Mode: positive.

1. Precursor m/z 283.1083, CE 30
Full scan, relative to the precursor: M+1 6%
Large [>20%]: m/z 283.1082 [C16H15N2O3+ precursor] 241.0976 [C14H13N2O2+ (loss of C2H2O)] 255.1132 [C15H15N2O2+ (loss of CO)]
Small [<20%]: m/z 227.1183 [C14H15N2O+ (loss of C2O2)] 240.0889 213.1026 [C13H13N2O+ (loss of C3H2O2)] 226.0730 210.0919 [C14H12NO+ (loss of C2H3NO2)] 238.0866 [C15H12NO2+ (loss of CH3NO)] 212.0940 212.1093 148.0395
Assignment: Ion formula C16H15N2O3+; adduct and structure open. Possibly formed in the source. Confidence 0.93. It comes off at 1.2 min.

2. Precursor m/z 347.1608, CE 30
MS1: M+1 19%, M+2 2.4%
Large [>20%]: m/z 283.1083 [C16H15N2O3+ (loss of C2H8O2)] 255.1133 [C15H15N2O2+ (loss of C3H8O3)] 315.1345 [C17H19N2O4+ (loss of CH4O)] 241.0975 [C14H13N2O2+ (loss of C4H10O3)]
Small [<20%]: m/z 227.1180 [C14H15N2O+ (loss of C4H8O4)] 191.0819 [C10H11N2O2+ (loss of C8H12O3)] 174.0915 [C11H12NO+ (loss of C7H11NO4)] 216.1019 [C13H14NO2+ (loss of C5H9NO3)] 329.1508 [C18H21N2O4+ (loss of H2O)] 231.1135 [C13H15N2O2+ (loss of C5H8O3)] 115.0388 190.0865 347.1605 [C18H23N2O5+ precursor] 210.0915 238.0865 136.0756 197.8795
Assignment: Ion C18H23N2O5+, likely [M+H]+ of C18H22N2O5; structure open. Confidence 0.89. It comes off at 1.2 min.

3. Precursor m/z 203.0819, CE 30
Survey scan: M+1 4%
Large [>20%]: m/z 203.0821 [C11H11N2O2+ precursor]
Small [<20%]: m/z 162.0553 [C9H8NO2+ (loss of C2H3N)] 134.0604 [C8H8NO+ (loss of C3H3NO)] 175.0872 [C10H11N2O+ (loss of CO)] 106.0653 [C7H8N+ (loss of C4H3NO2)]
Assignment: Ion formula C11H11N2O2+; adduct and structure open. Confidence 0.99. It comes off at 1.2 min.

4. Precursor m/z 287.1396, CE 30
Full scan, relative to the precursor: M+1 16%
Large [>20%]: m/z 269.1290 [C16H17N2O2+ (loss of H2O)]
Small [<20%]: m/z 241.1340 [C15H17N2O+ (loss of CH2O2)] 251.1185 [C16H15N2O+ (loss of 2 H2O)] 238.1107 [C15H14N2O+•] 287.1393 [C16H19N2O3+ precursor] 225.1026 [C14H13N2O+ (loss of C2H6O2)] 226.1104 240.1262 224.1077 213.1394
Assignment: Ion C16H19N2O3+, likely [M+H]+ of C16H18N2O3; structure open. Confidence 0.88. It comes off at 1.2 min.

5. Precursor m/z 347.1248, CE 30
Large [>20%]: m/z 215.1185 [C13H15N2O+ (loss of C4H4O5)] 283.1084 [C16H15N2O3+ (loss of CH2O2 + H2O)] 299.1032 [C16H15N2O4+ (loss of CH4O2)] 241.0978 [C14H13N2O2+ (loss of C3H6O4)] 315.1337 255.1133 [C15H15N2O2+ (loss of C2H4O4)] 347.1227 [C17H19N2O6+ precursor] 301.1199 [C16H17N2O4+ (loss of CH2O2)]
Small [<20%]: m/z 300.1111 [C16H16N2O4+•] 195.0531 [C9H9NO4+•] 187.0870 [C11H11N2O+ (loss of C6H8O5)] 269.1290 [C16H17N2O2+ (loss of CH2O4)] 271.1089 [C15H15N2O3+ (loss of C2H4O3)] 101.0235 [C4H5O3+] 313.1184 229.0984 [C13H13N2O2+ (loss of C4H6O4)] 208.0606 [C10H10NO4+ (loss of C7H9NO2)] 267.1130 [C16H15N2O2+ (loss of CH4O4)] 253.0976 [C15H13N2O2+ (loss of C2H6O4)] 329.1125 148.0767 [C9H10NO+ (loss of C8H9NO5)] 301.1555
Assignment: Ion formula C17H19N2O6+; adduct and structure open. Confidence 0.99. It comes off at 1.3 min.

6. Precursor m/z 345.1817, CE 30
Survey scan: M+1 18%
Large [>20%]: m/z 313.1553 [C18H21N2O3+ (loss of CH4O)]
Small [<20%]: m/z 239.1185 [C15H15N2O+ (loss of C4H10O3)] 345.1820 [C19H25N2O4+ precursor] 271.1448 [C16H19N2O2+ (loss of C3H6O2)] 241.1340 298.1296 285.1596 226.1097 254.1427 281.1290
Assignment: Ion C19H25N2O4+, likely [M+H]+ of C19H24N2O4; structure open. Confidence 0.92. It comes off at 1.3 min.

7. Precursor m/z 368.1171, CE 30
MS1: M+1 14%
Large [>20%]: m/z 203.0708 [C12H11O3+ (loss of C5H11NO3S)] 288.1602 [C17H22NO3+ (loss of SO3)] 368.1171 [C17H22NO6S+ precursor]
Small [<20%]: m/z 137.0599 [C8H9O2+] 112.0757 [C6H10NO+] 152.1070 [C9H14NO+] 175.0758 84.0809 200.1037
Assignment: Ion C17H22NO6S+, likely [M+H]+ of C17H21NO6S; structure open. Confidence 0.99. It comes off at 1.3 min.
Structure candidates for C17H21NO6S [M+H]+, most likely first: 0.21 COc1cc(C=CC=CC(=O)N2CCCCC2)ccc1OS(=O)(=O)O (in silico); 0.79 other

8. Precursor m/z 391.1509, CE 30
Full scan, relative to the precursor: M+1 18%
Large [>20%]: m/z 115.0392 [C5H7O3+] 149.0237 [C8H5O3+] 331.1296 [C17H19N2O5+ (loss of C2H4O2)] 373.1399 [C19H21N2O6+ (loss of H2O)] 299.1031 [C16H15N2O4+ (loss of C3H8O3)] 217.0979 [C12H13N2O2+ (loss of C7H10O5)] 206.1061 [C11H14N2O2+•] 205.0979 [C11H13N2O2+ (loss of C8H10O5)] 391.1515 [C19H23N2O7+ precursor] 355.1302 [C19H19N2O5+ (loss of 2 H2O)] 341.1140 [C18H17N2O5+ (loss of CH6O2)]
Small [<20%]: m/z 216.1029 [C13H14NO2+ (loss of C6H9NO5)] 296.0934 [C17H14NO4+ (loss of C2H9NO3)] 356.1316 71.0857 [C5H11+] 259.1087 [C14H15N2O3+ (loss of C5H8O4)] 207.1134 [C11H15N2O2+ (loss of C8H8O5)] 295.1078 [C17H15N2O3+ (loss of C2H8O4)] 174.0922 [C11H12NO+] 328.1181 [C18H18NO5+ (loss of CH5NO2)] 271.1065 [C12H17NO6+•] 268.0967 [C16H14NO3+ (loss of C3H9NO4)]
Assignment: Best ion formula, uncertain: C19H23N2O7+. Confidence 0.81. It comes off at 1.3 min.

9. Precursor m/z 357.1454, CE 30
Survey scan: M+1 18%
Large [>20%]: m/z 307.1085 [C18H15N2O3+ (loss of CH6O2)] 325.1188 [C18H17N2O4+ (loss of CH4O)]
Small [<20%]: m/z 357.1450 [C19H21N2O5+ precursor] 280.0975 [C17H14NO3+ (loss of C2H7NO2)] 297.1239 [C17H17N2O3+ (loss of C2H4O2)] 308.0927 [C18H14NO4+ (loss of CH7NO)] 283.1082 [C16H15N2O3+ (loss of C3H6O2)] 279.1127 [C17H15N2O2+ (loss of C2H6O3)] 255.1136 [C15H15N2O2+ (loss of C4H6O3)] 252.1033 237.1030 312.1243
Assignment: Ion C19H21N2O5+, likely [M+H]+ of C19H20N2O5; structure open. Confidence 0.77. It comes off at 1.3 min.

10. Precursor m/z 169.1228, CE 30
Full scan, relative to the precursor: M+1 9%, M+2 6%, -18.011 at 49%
Large [>20%]: m/z 107.0857 [C8H11+ (loss of C2H6O2)] 123.1171 [C9H15+ (loss of CH2O2)] 93.0701 [C7H9+ (loss of C3H8O2)] 81.0700 [C6H9+ (loss of C4H8O2)]
Small [<20%]: m/z 109.1014 [C8H13+ (loss of C2H4O2)] 133.1015 [C10H13+ (loss of 2 H2O)] 151.1120 [C10H15O+ (loss of H2O)] 95.0857 [C7H11+ (loss of C3H6O2)] 111.0806 [C7H11O+ (loss of C3H6O)] 105.0701 [C8H9+ (loss of C2H8O2)] 67.0545 [C5H7+ (loss of C5H10O2)] 109.0650 95.0490 61.0287 91.0543 57.0703 123.0807 71.0494
Assignment: Ion formula C10H17O2+; adduct and structure open. Confidence 1.00. It comes off at 1.3 min.

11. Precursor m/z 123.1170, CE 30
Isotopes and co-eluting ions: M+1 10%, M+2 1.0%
Large [>20%]: m/z 81.0701 [C6H9+ (loss of C3H6)] 123.1167 [C9H15+ precursor]
Small [<20%]: m/z 95.0858 [C7H11+ (loss of C2H4)] 67.0545 [C5H7+ (loss of C4H8)] 57.0702 [C4H9+ (loss of C5H6)] 79.0545 [C6H7+ (loss of C3H8)] 55.0546 69.0700
Assignment: Ion formula C9H15+; adduct and structure open. Confidence 1.00. It comes off at 1.3 min.

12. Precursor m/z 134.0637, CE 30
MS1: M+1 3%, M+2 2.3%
Large [>20%]: m/z 134.0636 [C5H12NOS+ precursor] 88.0218 [C3H6NS+ (loss of C2H6O)]
Small [<20%]: m/z 106.0323 [C3H8NOS+ (loss of C2H4)] 59.9905 [CH2NS+ (loss of C4H10O)] 116.0530 [C5H10NS+ (loss of H2O)] 56.0498 [C3H6N+ (loss of C2H6OS)] 105.0244 93.0846 80.9239 53.9248 83.0352
Assignment: Ion C5H12NOS+, likely [M+H]+ of C5H11NOS; structure open. Confidence 0.97. It comes off at 1.4 min.

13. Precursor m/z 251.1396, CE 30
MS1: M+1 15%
Large [>20%]: m/z 251.1398 [C13H19N2O3+ precursor] 205.1343 [C12H17N2O+ (loss of CH2O2)] 137.0713 [C7H9N2O+ (loss of C6H10O2)]
Small [<20%]: m/z 59.0495 [C3H7O+ (loss of C10H12N2O2)] 69.0700 [C5H9+ (loss of C8H10N2O3)] 149.0717 [C8H9N2O+ (loss of C5H10O2)] 147.0807 [C10H11O+ (loss of C3H8N2O2)] 193.0864 [C11H13O3+ (loss of C2H6N2)] 81.0700 92.0493 109.1004
Assignment: Ion C13H19N2O3+, likely [M+H]+ of C13H18N2O3; structure open. Confidence 0.93. It comes off at 1.4 min.

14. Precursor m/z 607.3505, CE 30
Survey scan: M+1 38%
Large [>20%]: m/z 194.1180 [C11H16NO2+] 317.1866 [C18H25N2O3+] 180.1023 [C10H14NO2+] 303.1710 [C17H23N2O3+] 482.2648 [C27H36N3O5+ (loss of C7H11NO)] 357.1815 [C20H25N2O4+]
Small [<20%]: m/z 358.1891 [C20H26N2O4+•] 124.0759 [C7H10NO+] 607.3448 [C34H47N4O6+ precursor] 164.0712
Assignment: Ion C34H47N4O6+, likely [M+H]+ of C34H46N4O6; structure open. Confidence 0.95. It comes off at 1.4 min.

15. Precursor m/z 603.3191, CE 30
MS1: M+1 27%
Large [>20%]: m/z 478.2347 [C27H32N3O5+ (loss of C7H11NO)] 603.3193 [C34H43N4O6+ precursor] 311.1402 [C18H19N2O3+]
Small [<20%]: m/z 479.2425 [C27H33N3O5+•] 447.2160 346.1925 [C22H24N3O+] 297.1237 [C17H17N2O3+] 418.2134 313.1553
Assignment: Ion C34H43N4O6+, likely [M+H]+ of C34H42N4O6; structure open. Likely class: Tetrapyrroles and derivatives. Confidence 0.93. It comes off at 1.4 min.

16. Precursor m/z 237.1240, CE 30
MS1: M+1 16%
Large [>20%]: m/z 191.1183 [C11H15N2O+ (loss of CH2O2)] 237.1242 [C12H17N2O3+ precursor]
Small [<20%]: m/z 137.0713 [C7H9N2O+ (loss of C5H8O2)] 149.0714
Assignment: Ion C12H17N2O3+, likely [M+H]+ of C12H16N2O3; structure open. Confidence 0.77. It comes off at 1.4 min.

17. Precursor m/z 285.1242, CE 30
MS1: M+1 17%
Large [>20%]: m/z 285.1241 [C16H17N2O3+ precursor] 239.1183 [C15H15N2O+ (loss of CH2O2)]
Small [<20%]: m/z 243.1125 [C14H15N2O2+ (loss of C2H2O)] 148.0632 [C8H8N2O+•] 131.0497 [C9H7O+ (loss of C7H10N2O2)] 103.0543 [C8H7+ (loss of C8H10N2O3)] 238.1106 [C15H14N2O+•] 91.0545 [C7H7+ (loss of C9H10N2O3)] 267.1138 [C16H15N2O2+ (loss of H2O)] 137.0708 [C7H9N2O+ (loss of C9H8O2)] 107.0493 [C7H7O+ (loss of C9H10N2O2)] 222.0912 [C15H12NO+ (loss of CH5NO2)] 147.0552 [C8H7N2O+ (loss of C8H10O2)] 194.0969 256.1201 243.0846 275.8486 86.0962 244.2150 184.1359
Assignment: Ion formula C16H17N2O3+; adduct and structure open. Confidence 0.96. It comes off at 1.5 min.

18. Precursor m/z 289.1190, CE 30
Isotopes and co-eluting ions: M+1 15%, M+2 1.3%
Large [>20%]: m/z 289.1190 [C15H17N2O4+ precursor] 217.0977 [C12H13N2O2+ (loss of C3H4O2)]
Small [<20%]: m/z 187.0871 [C11H11N2O+ (loss of C4H6O3)] 216.0897 [C12H12N2O2+•] 229.0979 [C13H13N2O2+ (loss of C2H4O2)] 271.1085 [C15H15N2O3+ (loss of H2O)] 243.1138 [C14H15N2O2+ (loss of CH2O2)] 190.0868 [C11H12NO2+ (loss of C4H5NO2)] 230.0818 [C13H12NO3+ (loss of C2H5NO)] 188.0710 [C11H10NO2+ (loss of C4H7NO2)] 247.1083 [C13H15N2O3+ (loss of C2H2O)] 162.0918 [C10H12NO+ (loss of C5H5NO3)] 272.0927 [C15H14NO4+ (loss of NH3)] 189.1027 [C11H13N2O+ (loss of C4H4O3)] 172.0762 [C11H10NO+ (loss of C4H7NO3)] 254.0812 [C15H12NO3+ (loss of H2O + NH3)] 253.0977 148.0762 225.1028 226.0879 202.0865 212.0705
Assignment: Ion formula C15H17N2O4+; adduct and structure open. Confidence 1.00. It comes off at 1.5 min.

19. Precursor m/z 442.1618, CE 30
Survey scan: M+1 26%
Large [>20%]: m/z 424.1515 [C22H22N3O6+ (loss of H2O)] 425.1355 [C22H21N2O7+ (loss of NH3)] 406.1400 [C22H20N3O5+ (loss of 2 H2O)] 378.1453 [C21H20N3O4+ (loss of CH2O2 + H2O)] 407.1243 [C22H19N2O6+ (loss of H2O + NH3)] 299.1042 [C16H15N2O4+ (loss of C6H9NO3)] 352.1293 [C19H18N3O4+ (loss of C3H6O3)]
Small [<20%]: m/z 172.0766 [C11H10NO+] 271.1086 [C15H15N2O3+ (loss of C7H9NO4)] 355.1303 [C19H19N2O5+ (loss of C3H5NO2)] 281.0910 [C13H15NO6+•] 253.0985 [C15H13N2O2+ (loss of C7H11NO5)] 296.1182 [C20H14N3+ (loss of C2H10O7)] 338.1035 [C19H16NO5+ (loss of C3H8N2O2)] 273.1248 [C15H17N2O3+ (loss of C7H7NO4)] 199.0865 [C12H11N2O+] 267.1139 [C16H15N2O2+ (loss of C6H9NO5)] 152.0349 [C7H6NO3+] 255.1129 [C15H15N2O2+ (loss of C7H9NO5)] 365.1160 379.1280 397.1384
Assignment: Ion C22H24N3O7+, likely [M+H]+ of C22H23N3O7; structure open. Confidence 0.81. It comes off at 1.5 min.

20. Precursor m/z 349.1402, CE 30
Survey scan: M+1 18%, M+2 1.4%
Large [>20%]: m/z 231.1133 [C13H15N2O2+ (loss of C4H6O4)] 188.0711 [C11H10NO2+ (loss of C6H11NO4)]
Small [<20%]: m/z 203.1183 [C12H15N2O+ (loss of C5H6O5)] 289.1192 [C15H17N2O4+ (loss of C2H4O2)] 186.0919 [C12H12NO+ (loss of C5H9NO5)] 160.0759 [C10H10NO+ (loss of C7H11NO5)] 189.1026 [C11H13N2O+ (loss of C6H8O5)] 148.0759 349.1400 [C17H21N2O6+ precursor] 288.1241 283.1084 229.0977 271.1084 213.1030
Assignment: Ion formula C17H21N2O6+; adduct and structure open. Confidence 0.98. It comes off at 1.5 min.

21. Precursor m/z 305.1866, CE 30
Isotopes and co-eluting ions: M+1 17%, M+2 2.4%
Large [>20%]: m/z 180.1023 [C10H14NO2+ (loss of C7H11NO)]
Small [<20%]: m/z 126.0916 [C7H12NO+ (loss of C10H13NO2)] 83.0857 138.0917
Assignment: C17H25N2O3+ fits the precursor and fragments; [M+H]+ of C17H24N2O3. Structure not assigned. It comes off at 1.5 min.

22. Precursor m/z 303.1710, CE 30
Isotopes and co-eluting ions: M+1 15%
Large [>20%]: m/z 180.1022 [C10H14NO2+ (loss of C7H9NO)] 124.0760 [C7H10NO+ (loss of C10H13NO2)]
Small [<20%]: m/z 257.1286 [C15H17N2O2+ (loss of C2H6O)] 285.1234 303.1713 [C17H23N2O3+ precursor]
Assignment: Best ion formula, uncertain: C17H23N2O3+. Confidence 0.53. It comes off at 1.5 min.

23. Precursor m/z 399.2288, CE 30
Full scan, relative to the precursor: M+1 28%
Large [>20%]: m/z 168.1024 [C9H14NO2+] 293.1867 [C16H25N2O3+ (loss of C7H6O)] 107.0494 [C7H7O+] 274.1447 [C16H20NO3+ (loss of C7H11NO)]
Small [<20%]: m/z 275.1759 [C16H23N2O2+ (loss of C7H8O2)] 150.0919 [C9H12NO+] 108.0810 [C7H10N+] 399.2293 [C23H31N2O4+ precursor] 273.1317 126.0917 166.0871
Assignment: Ion C23H31N2O4+, likely [M+H]+ of C23H30N2O4; structure open. Confidence 0.85. It comes off at 1.6 min.

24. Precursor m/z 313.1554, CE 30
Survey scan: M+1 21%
Large [>20%]: m/z 313.1553 [C18H21N2O3+ precursor]
Small [<20%]: m/z 285.1604 [C17H21N2O2+ (loss of CO)] 239.1183 [C15H15N2O+ (loss of C3H6O2)] 298.1317 [C17H18N2O3+•] 271.1443 [C16H19N2O2+ (loss of C2H2O)] 241.1340 [C15H17N2O+ (loss of C3H4O2)] 225.1031 [C14H13N2O+ (loss of C4H8O2)] 254.1422 [C16H18N2O+•] 212.1315 [C14H16N2+•] 253.1335 [C16H17N2O+ (loss of C2H4O2)] 211.1233 [C14H15N2+ (loss of C4H6O3)] 268.1329 [C17H18NO2+ (loss of CH3NO)] 281.1299 [C17H17N2O2+ (loss of CH4O)] 91.0541 [C7H7+] 226.1107 237.1160 256.1208 236.1068 [C16H14NO+ (loss of C2H7NO2)] 222.0923 [C15H12NO+ (loss of C3H9NO2)] 296.1294 [C18H18NO3+ (loss of NH3)] 198.1169
Assignment: Ion formula C18H21N2O3+; adduct and structure open. Confidence 0.92. It comes off at 1.6 min.

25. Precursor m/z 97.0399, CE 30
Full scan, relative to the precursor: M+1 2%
Large [>20%]: m/z 97.0399 [C4H5N2O+ precursor] 69.0449 [C3H5N2+ (loss of CO)]
Assignment: Ion C4H5N2O+, likely [M+H]+ of C4H4N2O; structure open. Confidence 0.98. It comes off at 1.6 min.
Structure candidates for C4H4N2O [M+H]+, most likely first: 0.49 1H-imidazole-5-carbaldehyde, O=Cc1cnc[nH]1; 0.51 other

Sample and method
Organism: Homo sapiens
MS platform: Thermo Q Exactive Plus Orbitrap
This injection: material: jejunum lumen supernatant; time: time point 3; method: HILIC, positive mode; factor: Time point 3
Title: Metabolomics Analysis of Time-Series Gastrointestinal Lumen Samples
